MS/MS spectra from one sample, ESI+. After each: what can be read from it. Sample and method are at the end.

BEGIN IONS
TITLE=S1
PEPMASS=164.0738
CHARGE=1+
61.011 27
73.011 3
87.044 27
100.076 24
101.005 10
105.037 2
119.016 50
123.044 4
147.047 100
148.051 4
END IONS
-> Ion formula C6H14NO2S+; adduct and structure open. Likely class: Carboxylic acids and derivatives. Eluted at 0.4 min.
Annotated peaks: 147.047 C6H11O2S+ | 119.016 C4H7O2S+ | 101.005 C4H5OS+ | 100.076 C5H10NO+ | 87.044 C4H7O2+ | 61.011 C2H5S+

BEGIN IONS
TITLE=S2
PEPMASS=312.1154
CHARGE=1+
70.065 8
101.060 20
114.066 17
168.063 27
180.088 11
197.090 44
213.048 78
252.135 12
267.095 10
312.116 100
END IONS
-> C11H19N3NaO6+; most likely C11H19N3O6 as [M+Na]+. No structure assigned. Another ion of the same compound would help confirm this. Eluted at 0.4 min.
Annotated peaks: 312.116 C11H19N3NaO6+ (precursor) | 267.095 C10H16N2NaO5+ | 213.048 C6H10N2NaO5+ | 197.090 C7H14N2NaO3+ | 168.063 C6H11NNaO3+ | 114.066 C4H8N3O+ | 101.060 C5H9O2+ | 70.065 C4H8N+

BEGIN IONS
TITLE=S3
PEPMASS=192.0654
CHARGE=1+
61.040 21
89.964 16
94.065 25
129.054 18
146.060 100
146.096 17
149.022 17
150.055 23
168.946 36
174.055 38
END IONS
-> Ion formula C10H10NO3+; adduct and structure open. May be an in-source fragment. Eluted at 0.6 min.
Annotated peaks: 174.055 C10H8NO2+ | 150.055 C8H8NO2+ | 149.022 C8H5O3+ | 146.060 C9H8NO+ | 94.065 C6H8N+

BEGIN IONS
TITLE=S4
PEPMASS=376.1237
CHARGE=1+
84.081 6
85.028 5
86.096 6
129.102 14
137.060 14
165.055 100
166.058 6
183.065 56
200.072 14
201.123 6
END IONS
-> C15H22NO10+; most likely C15H18O10 as [M+NH4]+. No structure assigned. Eluted at 0.6 min.
Candidates for C15H18O10 [M+NH4]+, with the chance of each: O=C(O)CCc1cc(O)cc(OC2OC(C(=O)O)C(O)C(O)C2O)c1 (0.08) | O=C(CCc1cc(O)cc(O)c1)OC1OC(C(=O)O)C(O)C(O)C1O (in silico) (0.03) | something else (0.89)
Annotated peaks: 183.065 C9H11O4+ | 165.055 C9H9O3+ | 137.060 C8H9O2+ | 85.028 C4H5O2+

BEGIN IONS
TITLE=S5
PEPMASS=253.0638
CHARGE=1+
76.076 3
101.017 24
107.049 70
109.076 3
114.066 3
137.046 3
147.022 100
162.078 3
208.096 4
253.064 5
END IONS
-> C11H13N2O3S+; most likely C11H12N2O3S as [M+H]+. No structure assigned. Eluted at 0.6 min.
Annotated peaks: 253.064 C11H13N2O3S+ (precursor) | 147.022 C4H7N2O2S+ | 107.049 C7H7O+ | 101.017 C3H5N2S+

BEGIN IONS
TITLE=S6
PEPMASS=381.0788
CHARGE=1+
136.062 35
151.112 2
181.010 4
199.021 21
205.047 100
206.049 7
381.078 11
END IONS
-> C15H18NaO10+; most likely C15H18O10 as [M+Na]+. No structure assigned. Eluted at 0.6 min.
Annotated peaks: 381.078 C15H18NaO10+ (precursor) | 205.047 C9H10NaO4+ | 199.021 C6H8NaO6+ | 181.010 C6H6NaO5+

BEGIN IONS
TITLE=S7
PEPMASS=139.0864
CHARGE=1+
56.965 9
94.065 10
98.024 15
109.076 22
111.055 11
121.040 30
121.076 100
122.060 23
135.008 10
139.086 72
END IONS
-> C7H11N2O+; most likely C7H10N2O as [M+H]+. No structure assigned. Eluted at 0.6 min.
Annotated peaks: 139.086 C7H11N2O+ (precursor) | 122.060 C7H8NO+ | 121.076 C7H9N2+ | 111.055 C5H7N2O+ | 109.076 C6H9N2+ | 94.065 C6H8N+

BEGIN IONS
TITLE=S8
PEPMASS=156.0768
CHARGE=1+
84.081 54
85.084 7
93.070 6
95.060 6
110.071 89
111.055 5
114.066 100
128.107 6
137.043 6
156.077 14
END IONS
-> C6H10N3O2+; most likely C6H9N3O2 as [M+H]+. No structure assigned. Eluted at 0.7 min.
Candidates for C6H9N3O2 [M+H]+, with the chance of each: histidine, NC(Cc1c[nH]cn1)C(=O)O (0.24) | something else (0.76)
Annotated peaks: 156.077 C6H10N3O2+ (precursor) | 114.066 C4H8N3O+ | 111.055 C5H7N2O+ | 110.071 C5H8N3+ | 95.060 C5H7N2+ | 84.081 C5H10N+

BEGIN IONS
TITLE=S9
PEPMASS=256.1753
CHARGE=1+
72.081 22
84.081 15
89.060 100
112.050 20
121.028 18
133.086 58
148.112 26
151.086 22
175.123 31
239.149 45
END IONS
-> Ion formula C10H26NO6+; adduct and structure open. Eluted at 0.8 min.
Annotated peaks: 239.149 C10H23O6+ | 133.086 C6H13O3+ | 89.060 C4H9O2+

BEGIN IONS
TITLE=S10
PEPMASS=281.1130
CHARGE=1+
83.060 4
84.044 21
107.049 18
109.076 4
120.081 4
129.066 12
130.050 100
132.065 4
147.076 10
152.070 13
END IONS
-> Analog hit: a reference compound | NC(=O)CCC(NC(=O)CCc1ccccc1)C(=O)O | [M+H]+ | delta +1.9793 | +O -CH2. So [M+H]+ of C13H16N2O5. The formula is firmer than the structure. Eluted at 0.8 min.
Annotated peaks: 152.070 C8H10NO2+ | 147.076 C5H11N2O3+ | 130.050 C5H8NO3+ | 129.066 C5H9N2O2+ | 107.049 C7H7O+ | 84.044 C4H6NO+ | 83.060 C4H7N2+

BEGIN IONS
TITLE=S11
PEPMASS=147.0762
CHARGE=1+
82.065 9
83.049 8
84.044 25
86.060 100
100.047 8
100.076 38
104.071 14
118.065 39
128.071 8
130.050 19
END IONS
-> Ion formula C5H11N2O3+; adduct and structure open. Eluted at 0.8 min.
Annotated peaks: 130.050 C5H8NO3+ | 104.071 C4H10NO2+ | 86.060 C4H8NO+ | 84.044 C4H6NO+

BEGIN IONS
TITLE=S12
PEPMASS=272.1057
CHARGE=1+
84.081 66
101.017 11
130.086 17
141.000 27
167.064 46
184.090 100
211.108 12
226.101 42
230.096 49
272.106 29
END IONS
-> C11H18N3O3S+; most likely C11H17N3O3S as [M+H]+. No structure assigned. Eluted at 0.9 min.
Annotated peaks: 272.106 C11H18N3O3S+ (precursor) | 230.096 C9H16N3O2S+ | 226.101 C10H16N3OS+ | 211.108 C10H15N2O3+ | 184.090 C8H14N3S+ | 167.064 C8H11N2S+ | 141.000 C6H5O2S+ | 130.086 C6H12NO2+ | 101.017 C3H5N2S+ | 84.081 C5H10N+

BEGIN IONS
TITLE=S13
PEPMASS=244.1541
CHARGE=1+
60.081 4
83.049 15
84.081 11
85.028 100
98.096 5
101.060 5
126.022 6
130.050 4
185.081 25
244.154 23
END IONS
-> Ion formula C12H22NO4+; adduct and structure open. Eluted at 1.1 min.
Annotated peaks: 244.154 C12H22NO4+ (precursor) | 185.081 C9H13O4+ | 130.050 C5H8NO3+ | 101.060 C5H9O2+ | 98.096 C6H12N+ | 85.028 C4H5O2+ | 84.081 C5H10N+ | 83.049 C5H7O+

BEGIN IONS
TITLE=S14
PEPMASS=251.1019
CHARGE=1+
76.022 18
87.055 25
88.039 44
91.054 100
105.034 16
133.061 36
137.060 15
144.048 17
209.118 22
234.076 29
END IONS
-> C12H15N2O4+; most likely C12H14N2O4 as [M+H]+. No structure assigned. Eluted at 1.2 min.
Candidates for C12H14N2O4 [M+H]+, with the chance of each: 4-amino-4-oxo-2-[(2-phenylacetyl)amino]butanoic acid, NC(=O)CC(NC(=O)Cc1ccccc1)C(=O)O (0.47) | 2-amino-4-oxo-4-[(2-phenylacetyl)amino]butanoic acid, NC(CC(=O)NC(=O)Cc1ccccc1)C(=O)O (0.04) | something else (0.49)
Annotated peaks: 234.076 C12H12NO4+ | 137.060 C8H9O2+ | 133.061 C4H9N2O3+ | 105.034 C7H5O+ | 91.054 C7H7+ | 88.039 C3H6NO2+ | 87.055 C3H7N2O+

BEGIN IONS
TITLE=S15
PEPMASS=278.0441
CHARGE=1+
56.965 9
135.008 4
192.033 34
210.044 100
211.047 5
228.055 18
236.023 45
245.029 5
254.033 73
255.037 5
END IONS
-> Unknown. Eluted at 1.3 min.

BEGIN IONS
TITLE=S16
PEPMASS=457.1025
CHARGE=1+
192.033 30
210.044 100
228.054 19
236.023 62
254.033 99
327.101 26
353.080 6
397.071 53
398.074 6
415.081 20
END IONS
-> Not annotated. Eluted at 1.3 min.

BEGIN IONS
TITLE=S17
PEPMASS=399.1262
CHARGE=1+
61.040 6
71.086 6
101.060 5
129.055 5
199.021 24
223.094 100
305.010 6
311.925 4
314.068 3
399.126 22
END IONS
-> C16H24NaO10+; most likely C16H24O10 as [M+Na]+. No structure assigned. Eluted at 1.8 min.
Annotated peaks: 399.126 C16H24NaO10+ (precursor) | 223.094 C10H16NaO4+ | 199.021 C6H8NaO6+ | 129.055 C6H9O3+ | 101.060 C5H9O2+ | 71.086 C5H11+

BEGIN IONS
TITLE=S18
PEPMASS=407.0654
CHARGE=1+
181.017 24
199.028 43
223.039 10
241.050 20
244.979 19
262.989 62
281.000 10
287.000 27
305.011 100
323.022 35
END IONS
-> Unassigned. Eluted at 1.8 min.

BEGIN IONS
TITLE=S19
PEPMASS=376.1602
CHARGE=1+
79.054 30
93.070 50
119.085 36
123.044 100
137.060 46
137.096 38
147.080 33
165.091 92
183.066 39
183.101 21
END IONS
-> C16H26NO9+; most likely C16H22O9 as [M+NH4]+. No structure assigned. Eluted at 1.9 min.
Annotated peaks: 183.101 C10H15O3+ | 183.066 C9H11O4+ | 165.091 C10H13O2+ | 147.080 C10H11O+ | 137.096 C9H13O+ | 137.060 C8H9O2+ | 123.044 C7H7O2+ | 119.085 C9H11+ | 93.070 C7H9+ | 79.054 C6H7+

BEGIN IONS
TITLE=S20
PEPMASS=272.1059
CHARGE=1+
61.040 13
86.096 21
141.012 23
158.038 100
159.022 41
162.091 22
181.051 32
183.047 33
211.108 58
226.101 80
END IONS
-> C11H18N3O3S+; most likely C11H17N3O3S as [M+H]+. No structure assigned. Eluted at 2.0 min.
Candidates for C11H17N3O3S [M+H]+, with the chance of each: CCC(C)C(NC(=O)c1csc(CN)n1)C(=O)O (0.21) | something else (0.79)
Annotated peaks: 226.101 C10H16N3OS+ | 211.108 C10H15N2O3+ | 183.047 C9H11O2S+ | 162.091 C10H12NO+ | 159.022 C5H7N2O2S+ | 158.038 C5H8N3OS+ | 141.012 C5H5N2OS+ | 86.096 C5H12N+

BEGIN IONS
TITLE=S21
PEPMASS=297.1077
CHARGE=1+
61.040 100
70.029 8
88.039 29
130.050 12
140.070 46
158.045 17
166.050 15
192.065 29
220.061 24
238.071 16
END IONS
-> C13H17N2O6+; most likely C13H16N2O6 as [M+H]+. No structure assigned. Eluted at 2.0 min.
Annotated peaks: 238.071 C11H12NO5+ | 220.061 C11H10NO4+ | 192.065 C10H10NO3+ | 166.050 C8H8NO3+ | 158.045 C6H8NO4+ | 140.070 C7H10NO2+ | 130.050 C5H8NO3+ | 88.039 C3H6NO2+ | 70.029 C3H4NO+

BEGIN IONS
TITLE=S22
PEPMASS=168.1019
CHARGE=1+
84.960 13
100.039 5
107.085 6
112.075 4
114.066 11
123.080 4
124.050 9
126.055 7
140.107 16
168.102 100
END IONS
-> Ion formula C9H14NO2+; adduct and structure open. Eluted at 2.2 min.
Candidates for C9H13NO2 [M+H]+, with the chance of each: Ethinamate, C#CC1(OC(N)=O)CCCCC1 (0.34) | Azaspirodecanedione, O=C1CC2(CCCC2)CC(=O)N1 (0.11) | something else (0.55)
Annotated peaks: 168.102 C9H14NO2+ (precursor) | 140.107 C8H14NO+ | 126.055 C6H8NO2+ | 123.080 C8H11O+ | 112.075 C6H10NO+ | 107.085 C8H11+ | 100.039 C4H6NO2+

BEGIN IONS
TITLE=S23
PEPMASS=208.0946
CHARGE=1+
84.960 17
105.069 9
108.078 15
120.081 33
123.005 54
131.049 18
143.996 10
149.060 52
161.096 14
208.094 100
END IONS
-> Ion formula C9H15NNaO3+; adduct and structure open. Another ion of the same compound would help confirm this. Eluted at 2.2 min.
Annotated peaks: 208.094 C9H15NNaO3+ (precursor) | 149.060 C9H9O2+ | 131.049 C9H7O+ | 123.005 C4H4NaO3+ | 120.081 C8H10N+ | 108.078 C5H11NNa+ | 105.069 C8H9+

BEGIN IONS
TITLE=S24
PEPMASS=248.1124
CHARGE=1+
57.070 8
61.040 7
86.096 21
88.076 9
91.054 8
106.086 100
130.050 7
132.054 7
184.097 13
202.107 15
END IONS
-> C10H18NO6+; most likely C10H17NO6 as [M+H]+. No structure assigned. Eluted at 2.2 min.
Annotated peaks: 202.107 C9H16NO4+ | 184.097 C9H14NO3+ | 130.050 C5H8NO3+ | 106.086 C4H12NO2+ | 91.054 C7H7+ | 88.076 C4H10NO+ | 86.096 C5H12N+ | 57.070 C4H9+

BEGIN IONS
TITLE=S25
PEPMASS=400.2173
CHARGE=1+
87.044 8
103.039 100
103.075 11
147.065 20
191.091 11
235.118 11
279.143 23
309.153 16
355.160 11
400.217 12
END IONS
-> C16H34NO10+; most likely C16H30O10 as [M+NH4]+. No structure assigned. Likely class: Carboxylic acids and derivatives. Eluted at 2.2 min.
Candidates for C16H30O10 [M+NH4]+, with the chance of each: COC(=O)CCOCCOCCOCCOCCOCCOCC(=O)O (0.14) | CCOC(=O)COCCOCCOCCOCCOCCOCC(=O)O (in silico) (0.11) | something else (0.75)
Annotated peaks: 400.217 C16H34NO10+ (precursor) | 355.160 C14H27O10+ | 309.153 C13H25O8+ | 279.143 C12H23O7+ | 235.118 C10H19O6+ | 191.091 C8H15O5+ | 147.065 C6H11O4+ | 103.075 C5H11O2+ | 103.039 C4H7O3+ | 87.044 C4H7O2+

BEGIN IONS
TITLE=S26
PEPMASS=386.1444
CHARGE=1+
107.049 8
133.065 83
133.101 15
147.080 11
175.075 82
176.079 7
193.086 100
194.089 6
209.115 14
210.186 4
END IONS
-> C17H24NO9+; most likely C17H20O9 as [M+NH4]+. No structure assigned. Eluted at 2.4 min.
Annotated peaks: 193.086 C11H13O3+ | 175.075 C11H11O2+ | 147.080 C10H11O+ | 133.101 C10H13+ | 133.065 C9H9O+ | 107.049 C7H7O+

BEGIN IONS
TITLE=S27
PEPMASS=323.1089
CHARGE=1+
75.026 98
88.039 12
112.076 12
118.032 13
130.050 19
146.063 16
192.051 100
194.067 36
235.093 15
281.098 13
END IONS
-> C12H23N2O4S2+; most likely C12H22N2O4S2 as [M+H]+. No structure assigned. Likely class: Carboxylic acids and derivatives. Eluted at 2.4 min.
Candidates for C12H22N2O4S2 [M+H]+, with the chance of each: CSCCNC(=O)CC(C)SCC(NC(C)=O)C(=O)O (in silico) (0.13) | something else (0.87)
Annotated peaks: 281.098 C10H21N2O3S2+ | 235.093 C9H19N2OS2+ | 194.067 C7H16NOS2+ | 192.051 C7H14NOS2+ | 146.063 C6H12NOS+ | 130.050 C5H8NO3+ | 118.032 C4H8NOS+ | 112.076 C6H10NO+ | 88.039 C3H6NO2+ | 75.026 C3H7S+

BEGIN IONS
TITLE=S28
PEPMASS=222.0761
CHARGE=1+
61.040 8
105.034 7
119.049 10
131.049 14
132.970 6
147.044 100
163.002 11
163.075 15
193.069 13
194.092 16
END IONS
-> Ion formula C11H12NO4+; adduct and structure open. Eluted at 2.4 min.
Annotated peaks: 163.075 C10H11O2+ | 147.044 C9H7O2+ | 131.049 C9H7O+ | 119.049 C8H7O+ | 105.034 C7H5O+

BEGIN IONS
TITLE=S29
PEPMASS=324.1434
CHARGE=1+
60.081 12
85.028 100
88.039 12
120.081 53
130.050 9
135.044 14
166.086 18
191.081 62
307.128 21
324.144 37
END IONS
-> Ion formula C16H22NO6+; adduct and structure open. Eluted at 2.4 min.
Annotated peaks: 324.144 C16H22NO6+ (precursor) | 166.086 C9H12NO2+ | 135.044 C8H7O2+ | 130.050 C5H8NO3+ | 120.081 C8H10N+ | 88.039 C3H6NO2+ | 85.028 C4H5O2+ | 60.081 C3H10N+

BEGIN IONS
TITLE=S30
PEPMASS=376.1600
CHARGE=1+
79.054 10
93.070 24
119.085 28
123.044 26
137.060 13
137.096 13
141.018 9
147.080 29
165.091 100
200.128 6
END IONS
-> C16H26NO9+; most likely C16H22O9 as [M+NH4]+. No structure assigned. Eluted at 2.4 min.
Annotated peaks: 200.128 C10H18NO3+ | 165.091 C10H13O2+ | 147.080 C10H11O+ | 141.018 C6H5O4+ | 137.096 C9H13O+ | 137.060 C8H9O2+ | 123.044 C7H7O2+ | 119.085 C9H11+ | 93.070 C7H9+ | 79.054 C6H7+

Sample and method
Organism: Homo sapiens
Acquired on: Q Exactive
Study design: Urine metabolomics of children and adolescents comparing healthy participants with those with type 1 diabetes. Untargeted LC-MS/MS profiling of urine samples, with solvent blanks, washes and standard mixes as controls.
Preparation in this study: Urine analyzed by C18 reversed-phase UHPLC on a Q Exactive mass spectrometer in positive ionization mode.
This injection: method: C18 RP-UHPLC positive mode, Q Exactive; clinical group: type 1 diabetes; material: urine
Dataset: SEED Grants - - Urine
Keywords: GNPS, Urine, SEED Grants, Metabolomics
